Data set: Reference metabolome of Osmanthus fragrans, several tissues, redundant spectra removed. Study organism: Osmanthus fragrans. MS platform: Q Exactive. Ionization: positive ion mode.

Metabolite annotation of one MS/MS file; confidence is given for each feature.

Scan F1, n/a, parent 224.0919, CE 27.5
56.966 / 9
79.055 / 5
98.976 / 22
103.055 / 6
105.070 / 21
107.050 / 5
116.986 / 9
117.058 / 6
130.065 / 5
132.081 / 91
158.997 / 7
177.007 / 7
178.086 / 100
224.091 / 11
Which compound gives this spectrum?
C11H14NO4+; most likely C11H13NO4 as [M+H]+. No structure assigned.
Assigned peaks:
224.091 precursor
178.086 C10H12NO2+ (CH2O2 lost)
132.081 C9H10N+ (C2H4O4 lost)
130.065 C9H8N+ (C2H6O4 lost)
107.050 C7H7O+
105.070 C8H9+
103.055 C8H7+
79.055 C6H7+
Structure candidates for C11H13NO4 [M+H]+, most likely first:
2-(carboxymethylamino)-3-phenylpropanoic acid, O=C(O)CNC(Cc1ccccc1)C(=O)O (49%)
not listed (51%)

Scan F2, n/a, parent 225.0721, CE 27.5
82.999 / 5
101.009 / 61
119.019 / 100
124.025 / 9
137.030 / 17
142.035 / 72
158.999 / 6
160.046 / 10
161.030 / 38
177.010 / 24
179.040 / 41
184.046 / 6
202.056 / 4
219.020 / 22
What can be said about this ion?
No annotation.

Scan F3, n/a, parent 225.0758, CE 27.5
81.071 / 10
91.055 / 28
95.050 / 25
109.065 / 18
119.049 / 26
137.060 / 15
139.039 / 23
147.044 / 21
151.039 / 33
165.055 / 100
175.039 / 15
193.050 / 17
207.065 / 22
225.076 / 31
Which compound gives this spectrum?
The ion is C11H13O5+.
Assigned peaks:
225.076 precursor
207.065 C11H11O4+ (H2O lost)
193.050 C10H9O4+ (CH4O lost)
175.039 C10H7O3+ (CH6O2 lost)
165.055 C9H9O3+ (C2H4O2 lost)
151.039 C8H7O3+ (C3H6O2 lost)
147.044 C9H7O2+ (C2H6O3 lost)
139.039 C7H7O3+ (C4H6O2 lost)
137.060 C8H9O2+ (C3H4O3 lost)
119.049 C8H7O+
109.065 C7H9O+
95.050 C6H7O+
91.055 C7H7+
81.071 C6H9+

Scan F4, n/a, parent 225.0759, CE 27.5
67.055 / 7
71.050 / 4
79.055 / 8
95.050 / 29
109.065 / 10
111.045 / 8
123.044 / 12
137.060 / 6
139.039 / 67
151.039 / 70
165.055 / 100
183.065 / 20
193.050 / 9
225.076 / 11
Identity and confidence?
The ion is C11H13O5+.
Assigned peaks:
225.076 precursor
193.050 C10H9O4+ (CH4O lost)
183.065 C9H11O4+ (C2H2O lost)
165.055 C9H9O3+ (C2H4O2 lost)
151.039 C8H7O3+ (C3H6O2 lost)
139.039 C7H7O3+ (C4H6O2 lost)
137.060 C8H9O2+ (C3H4O3 lost)
123.044 C7H7O2+
111.045 C6H7O2+
109.065 C7H9O+
95.050 C6H7O+
79.055 C6H7+
71.050 C4H7O+
67.055 C5H7+

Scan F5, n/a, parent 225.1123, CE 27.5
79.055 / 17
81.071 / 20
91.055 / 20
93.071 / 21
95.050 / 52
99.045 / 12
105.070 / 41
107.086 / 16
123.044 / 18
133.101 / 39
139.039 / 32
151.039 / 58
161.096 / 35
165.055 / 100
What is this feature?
The ion is C12H17O4+.
Assigned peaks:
165.055 C9H9O3+ (C3H8O lost)
161.096 C11H13O+ (CH2O2 + H2O lost)
151.039 C8H7O3+ (C4H10O lost)
139.039 C7H7O3+ (C5H10O lost)
133.101 C10H13+ (C2H4O4 lost)
123.044 C7H7O2+
107.086 C8H11+
105.070 C8H9+
99.045 C5H7O2+
95.050 C6H7O+
93.071 C7H9+
91.055 C7H7+
81.071 C6H9+
79.055 C6H7+

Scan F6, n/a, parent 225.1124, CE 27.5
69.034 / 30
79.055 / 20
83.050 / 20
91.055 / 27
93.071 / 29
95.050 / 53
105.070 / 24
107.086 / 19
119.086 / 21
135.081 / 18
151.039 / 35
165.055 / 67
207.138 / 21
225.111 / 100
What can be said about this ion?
The ion is C12H17O4+.
Assigned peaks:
225.111 precursor
165.055 C9H9O3+ (C3H8O lost)
151.039 C8H7O3+ (C4H10O lost)
135.081 C9H11O+ (C3H6O3 lost)
119.086 C9H11+
107.086 C8H11+
105.070 C8H9+
95.050 C6H7O+
93.071 C7H9+
91.055 C7H7+
83.050 C5H7O+
79.055 C6H7+
69.034 C4H5O+

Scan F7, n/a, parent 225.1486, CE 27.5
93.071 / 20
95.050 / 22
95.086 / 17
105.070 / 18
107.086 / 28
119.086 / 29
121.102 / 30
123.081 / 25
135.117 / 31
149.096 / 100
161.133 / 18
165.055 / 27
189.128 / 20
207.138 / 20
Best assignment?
C13H21O3+; most likely C13H20O3 as [M+H]+. No structure assigned.
Assigned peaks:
207.138 C13H19O2+ (H2O lost)
189.128 C13H17O+ (2 H2O lost)
161.133 C12H17+ (CH2O2 + H2O lost)
149.096 C10H13O+ (C3H8O2 lost)
135.117 C10H15+ (C3H6O3 lost)
123.081 C8H11O+
121.102 C9H13+
119.086 C9H11+
107.086 C8H11+
105.070 C8H9+
95.086 C7H11+
95.050 C6H7O+
93.071 C7H9+

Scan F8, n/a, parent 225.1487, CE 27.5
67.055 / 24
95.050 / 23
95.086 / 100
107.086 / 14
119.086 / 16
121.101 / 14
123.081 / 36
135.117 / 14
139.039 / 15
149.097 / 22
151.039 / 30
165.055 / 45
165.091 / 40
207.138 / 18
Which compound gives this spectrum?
The ion is C13H21O3+.
Assigned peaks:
207.138 C13H19O2+ (H2O lost)
165.091 C10H13O2+ (C3H8O lost)
149.097 C10H13O+ (C3H8O2 lost)
139.039 C7H7O3+ (C6H14 lost)
135.117 C10H15+ (C3H6O3 lost)
123.081 C8H11O+
121.101 C9H13+
119.086 C9H11+
107.086 C8H11+
95.086 C7H11+
95.050 C6H7O+
67.055 C5H7+

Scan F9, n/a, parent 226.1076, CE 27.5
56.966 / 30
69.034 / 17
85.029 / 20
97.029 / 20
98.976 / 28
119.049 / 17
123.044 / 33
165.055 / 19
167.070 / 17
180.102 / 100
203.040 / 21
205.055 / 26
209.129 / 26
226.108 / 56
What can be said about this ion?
The ion is C11H16NO4+.
Assigned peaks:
226.108 precursor
180.102 C10H14NO2+ (CH2O2 lost)
167.070 C9H11O3+ (C2H5NO lost)
165.055 C9H9O3+ (C2H7NO lost)
123.044 C7H7O2+
119.049 C8H7O+
97.029 C5H5O2+
85.029 C4H5O2+
69.034 C4H5O+

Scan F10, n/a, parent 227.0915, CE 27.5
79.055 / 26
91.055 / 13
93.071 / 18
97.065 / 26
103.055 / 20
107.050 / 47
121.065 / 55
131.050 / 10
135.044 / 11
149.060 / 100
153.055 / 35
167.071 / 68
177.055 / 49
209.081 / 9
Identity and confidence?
The ion is C11H15O5+.
Assigned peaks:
209.081 C11H13O4+ (H2O lost)
177.055 C10H9O3+ (CH6O2 lost)
167.071 C9H11O3+ (C2H4O2 lost)
153.055 C8H9O3+ (C3H6O2 lost)
149.060 C9H9O2+ (C2H6O3 lost)
135.044 C8H7O2+ (C3H8O3 lost)
131.050 C9H7O+ (C2H8O4 lost)
121.065 C8H9O+
107.050 C7H7O+
103.055 C8H7+
97.065 C6H9O+
93.071 C7H9+
91.055 C7H7+
79.055 C6H7+

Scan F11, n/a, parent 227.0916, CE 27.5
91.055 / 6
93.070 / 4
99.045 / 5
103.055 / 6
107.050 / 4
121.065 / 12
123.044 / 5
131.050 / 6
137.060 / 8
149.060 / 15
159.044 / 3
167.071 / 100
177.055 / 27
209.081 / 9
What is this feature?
C11H15O5+; most likely C11H14O5 as [M+H]+. No structure assigned.
Assigned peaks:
209.081 C11H13O4+ (H2O lost)
177.055 C10H9O3+ (CH6O2 lost)
167.071 C9H11O3+ (C2H4O2 lost)
149.060 C9H9O2+ (C2H6O3 lost)
137.060 C8H9O2+ (C3H6O3 lost)
131.050 C9H7O+ (C2H8O4 lost)
123.044 C7H7O2+
121.065 C8H9O+
107.050 C7H7O+
103.055 C8H7+
99.045 C5H7O2+
93.070 C7H9+
91.055 C7H7+

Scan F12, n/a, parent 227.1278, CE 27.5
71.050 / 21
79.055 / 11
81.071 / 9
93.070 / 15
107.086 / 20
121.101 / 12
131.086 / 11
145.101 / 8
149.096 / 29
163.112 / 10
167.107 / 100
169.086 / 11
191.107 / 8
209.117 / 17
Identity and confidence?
Level 3: related to the [M+H-H2O]+ ion of 3-hydroxy-4-decenoic acid, CCCCCC=CC(O)CC(=O)O, with +C2H2O2 (+58.0055 Da). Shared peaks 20, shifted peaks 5. That gives C12H19O4+. The formula is firmer than the structure.
Assigned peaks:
209.117 C12H17O3+ (H2O lost)
191.107 C12H15O2+ (2 H2O lost)
169.086 C9H13O3+ (C3H6O lost)
167.107 C10H15O2+ (C2H4O2 lost)
131.086 C10H11+ (C2H8O4 lost)
107.086 C8H11+
93.070 C7H9+
81.071 C6H9+
79.055 C6H7+
71.050 C4H7O+

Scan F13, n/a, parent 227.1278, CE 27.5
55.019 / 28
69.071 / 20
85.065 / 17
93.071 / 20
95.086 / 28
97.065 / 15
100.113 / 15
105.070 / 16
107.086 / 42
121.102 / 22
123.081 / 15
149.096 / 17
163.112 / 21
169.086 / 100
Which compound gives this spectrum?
C12H19O4+; most likely C12H18O4 as [M+H]+. No structure assigned.
Assigned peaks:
169.086 C9H13O3+ (C3H6O lost)
163.112 C11H15O+ (CH2O2 + H2O lost)
149.096 C10H13O+ (C2H6O3 lost)
123.081 C8H11O+
121.102 C9H13+
107.086 C8H11+
105.070 C8H9+
97.065 C6H9O+
95.086 C7H11+
93.071 C7H9+
85.065 C5H9O+
69.071 C5H9+
55.019 C3H3O+

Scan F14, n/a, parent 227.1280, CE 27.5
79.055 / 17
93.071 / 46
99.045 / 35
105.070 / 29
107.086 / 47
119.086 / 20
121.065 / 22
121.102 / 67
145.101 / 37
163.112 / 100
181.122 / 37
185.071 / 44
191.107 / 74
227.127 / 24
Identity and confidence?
C12H19O4+; most likely C12H18O4 as [M+H]+. No structure assigned.
Assigned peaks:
227.127 precursor
191.107 C12H15O2+ (2 H2O lost)
181.122 C11H17O2+ (CH2O2 lost)
163.112 C11H15O+ (CH2O2 + H2O lost)
145.101 C11H13+ (CH6O4 lost)
121.102 C9H13+
121.065 C8H9O+
119.086 C9H11+
107.086 C8H11+
105.070 C8H9+
99.045 C5H7O2+
93.071 C7H9+
79.055 C6H7+

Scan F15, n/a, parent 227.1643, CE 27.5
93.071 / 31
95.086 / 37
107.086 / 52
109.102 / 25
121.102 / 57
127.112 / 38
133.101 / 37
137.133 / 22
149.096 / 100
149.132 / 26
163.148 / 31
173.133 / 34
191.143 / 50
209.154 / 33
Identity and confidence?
C13H23O3+; most likely C13H22O3 as [M+H]+. No structure assigned.
Assigned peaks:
209.154 C13H21O2+ (H2O lost)
191.143 C13H19O+ (2 H2O lost)
173.133 C13H17+ (3 H2O lost)
163.148 C12H19+ (CH2O2 + H2O lost)
149.132 C11H17+ (C2H6O3 lost)
149.096 C10H13O+ (C3H10O2 lost)
137.133 C10H17+ (C3H6O3 lost)
133.101 C10H13+ (C3H10O3 lost)
127.112 C8H15O+
121.102 C9H13+
109.102 C8H13+
107.086 C8H11+
95.086 C7H11+
93.071 C7H9+

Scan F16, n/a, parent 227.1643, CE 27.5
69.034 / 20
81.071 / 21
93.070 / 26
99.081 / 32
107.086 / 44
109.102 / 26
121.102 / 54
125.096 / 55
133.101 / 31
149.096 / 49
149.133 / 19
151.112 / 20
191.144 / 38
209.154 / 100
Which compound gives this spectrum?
The ion is C13H23O3+.
Assigned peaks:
209.154 C13H21O2+ (H2O lost)
191.144 C13H19O+ (2 H2O lost)
151.112 C10H15O+ (C3H8O2 lost)
149.133 C11H17+ (C2H6O3 lost)
149.096 C10H13O+ (C3H10O2 lost)
133.101 C10H13+ (C3H10O3 lost)
125.096 C8H13O+
121.102 C9H13+
109.102 C8H13+
107.086 C8H11+
99.081 C6H11O+
93.070 C7H9+
81.071 C6H9+
69.034 C4H5O+

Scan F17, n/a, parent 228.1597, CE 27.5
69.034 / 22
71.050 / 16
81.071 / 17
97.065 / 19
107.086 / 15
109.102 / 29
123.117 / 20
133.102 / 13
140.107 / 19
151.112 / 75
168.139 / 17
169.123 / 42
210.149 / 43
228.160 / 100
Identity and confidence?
C12H22NO3+; most likely C12H21NO3 as [M+H]+. No structure assigned.
Assigned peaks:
228.160 precursor
210.149 C12H20NO2+ (H2O lost)
169.123 C10H17O2+ (C2H5NO lost)
168.139 C10H18NO+ (C2H4O2 lost)
151.112 C10H15O+ (C2H7NO2 lost)
140.107 C8H14NO+ (C4H8O2 lost)
133.102 C10H13+ (C2H9NO3 lost)
123.117 C9H15+
109.102 C8H13+
107.086 C8H11+
97.065 C6H9O+
81.071 C6H9+
71.050 C4H7O+
69.034 C4H5O+

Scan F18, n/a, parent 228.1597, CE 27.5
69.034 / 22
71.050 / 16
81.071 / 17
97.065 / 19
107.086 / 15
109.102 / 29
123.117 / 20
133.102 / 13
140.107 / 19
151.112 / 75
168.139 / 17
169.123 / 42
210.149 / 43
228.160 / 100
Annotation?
C12H22NO3+; most likely C12H21NO3 as [M+H]+. No structure assigned.
Assigned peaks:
228.160 precursor
210.149 C12H20NO2+ (H2O lost)
169.123 C10H17O2+ (C2H5NO lost)
168.139 C10H18NO+ (C2H4O2 lost)
151.112 C10H15O+ (C2H7NO2 lost)
140.107 C8H14NO+ (C4H8O2 lost)
133.102 C10H13+ (C2H9NO3 lost)
123.117 C9H15+
109.102 C8H13+
107.086 C8H11+
97.065 C6H9O+
81.071 C6H9+
71.050 C4H7O+
69.034 C4H5O+

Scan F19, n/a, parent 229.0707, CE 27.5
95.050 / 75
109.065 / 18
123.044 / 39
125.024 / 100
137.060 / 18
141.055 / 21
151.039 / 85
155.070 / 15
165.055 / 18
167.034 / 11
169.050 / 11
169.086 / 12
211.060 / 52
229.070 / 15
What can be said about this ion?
C10H13O6+; most likely C10H12O6 as [M+H]+. No structure assigned.
Assigned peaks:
229.070 precursor
211.060 C10H11O5+ (H2O lost)
169.050 C8H9O4+ (C2H4O2 lost)
167.034 C8H7O4+ (C2H6O2 lost)
165.055 C9H9O3+ (CH2O2 + H2O lost)
155.070 C8H11O3+ (C2H2O3 lost)
151.039 C8H7O3+ (C2H6O3 lost)
141.055 C7H9O3+ (C3H4O3 lost)
137.060 C8H9O2+ (C2H4O4 lost)
125.024 C6H5O3+
123.044 C7H7O2+
109.065 C7H9O+
95.050 C6H7O+

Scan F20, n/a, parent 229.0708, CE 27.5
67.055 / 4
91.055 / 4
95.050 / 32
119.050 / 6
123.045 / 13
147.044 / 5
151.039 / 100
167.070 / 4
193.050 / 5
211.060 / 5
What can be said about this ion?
C10H13O6+; most likely C10H12O6 as [M+H]+. No structure assigned.
Assigned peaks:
211.060 C10H11O5+ (H2O lost)
193.050 C10H9O4+ (2 H2O lost)
151.039 C8H7O3+ (C2H6O3 lost)
147.044 C9H7O2+ (CH6O4 lost)
123.045 C7H7O2+
119.050 C8H7O+
95.050 C6H7O+
